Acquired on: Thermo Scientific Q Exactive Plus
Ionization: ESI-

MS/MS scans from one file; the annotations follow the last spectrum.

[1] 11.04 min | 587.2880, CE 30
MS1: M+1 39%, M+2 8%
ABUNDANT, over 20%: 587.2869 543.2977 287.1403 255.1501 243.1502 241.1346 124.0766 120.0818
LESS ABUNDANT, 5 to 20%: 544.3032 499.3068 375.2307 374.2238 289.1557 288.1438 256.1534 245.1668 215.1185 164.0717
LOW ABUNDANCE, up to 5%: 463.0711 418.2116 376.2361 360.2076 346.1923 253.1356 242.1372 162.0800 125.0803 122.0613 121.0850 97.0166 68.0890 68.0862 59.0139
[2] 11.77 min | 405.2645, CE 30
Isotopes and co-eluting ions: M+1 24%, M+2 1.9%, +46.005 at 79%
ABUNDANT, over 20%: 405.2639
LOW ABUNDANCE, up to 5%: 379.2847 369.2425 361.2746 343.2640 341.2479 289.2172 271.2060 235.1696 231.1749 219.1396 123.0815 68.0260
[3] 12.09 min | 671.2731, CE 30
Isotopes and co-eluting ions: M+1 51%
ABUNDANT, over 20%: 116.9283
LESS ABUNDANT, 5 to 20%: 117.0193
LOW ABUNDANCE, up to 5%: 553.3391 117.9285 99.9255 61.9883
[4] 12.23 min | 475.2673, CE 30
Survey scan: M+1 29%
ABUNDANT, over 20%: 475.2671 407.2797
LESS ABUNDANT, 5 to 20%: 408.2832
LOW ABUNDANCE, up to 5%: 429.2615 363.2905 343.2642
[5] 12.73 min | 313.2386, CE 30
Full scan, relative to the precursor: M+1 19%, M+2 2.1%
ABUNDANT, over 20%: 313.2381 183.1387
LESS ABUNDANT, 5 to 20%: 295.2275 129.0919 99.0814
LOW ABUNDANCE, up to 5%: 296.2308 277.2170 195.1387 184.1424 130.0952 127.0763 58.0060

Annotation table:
1 (587.2880): Ion C33H39N4O6-, likely [M-H]- of C33H40N4O6; structure open. Confidence 1.00.
Assigned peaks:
587.2869 C33H39N4O6- (precursor)
543.2977 C32H39N4O4- loss of CO2
499.3068 C31H39N4O2- loss of C2O4
374.2238 C24H28N3O-
289.1557 C16H21N2O3-
287.1403 C16H19N2O3-
255.1501 C16H19N2O-
245.1668 C15H21N2O-
243.1502 C15H19N2O-
241.1346 C15H17N2O-
215.1185 C13H15N2O-
164.0717 C9H10NO2-
124.0766 C7H10NO-
120.0818 C8H10N-
59.0139 C2H3O2-
Structure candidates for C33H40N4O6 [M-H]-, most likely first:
0.26 CCC1=C(C)C(C=c2[nH]c(=Cc3[nH]c(CC4NC(=O)C(C)=C4CC)c(C)c3CCC(=O)O)c(CCC(=O)O)c2C)=NC1=O
0.07 C=CC1=C(C)C(=O)NC1Cc1[nH]c(Cc2[nH]c3c(c2C)C(=O)CC3=C2NC(C(=O)O)C(C)C2CCC(=O)O)c(CC)c1C
0.04 CCC1=C(C)C(=O)NC1=Cc1[nH]c(Cc2[nH]c(C=C3NC(=O)C(C)=C3CC)c(CCC(=O)O)c2C)c(C)c1CCC(=O)O
0.63 not listed
2 (405.2645): Composition C24H37O5-; not identified further. Confidence 1.00.
Assigned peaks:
405.2639 C24H37O5- (precursor)
369.2425 C24H33O3- loss of 2 H2O
361.2746 C23H37O3- loss of CO2
343.2640 C23H35O2- loss of CH2O3
341.2479 C23H33O2- loss of CH2O2 + H2O
289.2172 C19H29O2-
271.2060 C19H27O-
235.1696 C15H23O2-
231.1749 C16H23O-
219.1396 C14H19O2-
123.0815 C8H11O-
3 (671.2731): Unknown.
4 (475.2673): Composition C25H40NaO7-; not identified further. Another ion of the same compound would help confirm this.
Assigned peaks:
475.2671 C25H40NaO7- (precursor)
429.2615 C24H38NaO5- loss of CH2O2
407.2797 C24H39O5- loss of CHNaO2
5 (313.2386): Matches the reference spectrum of FA 18:1;O2: C18H34O4, ion [M-H]-. The places of the oxygens and of any double bond are not determined.
Assigned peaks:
313.2381 C18H33O4- (precursor)
295.2275 C18H31O3- loss of H2O
277.2170 C18H29O2- loss of 2 H2O
195.1387 C12H19O2-
183.1387 C11H19O2-
129.0919 C7H13O2-
127.0763 C7H11O2-
99.0814 C6H11O-
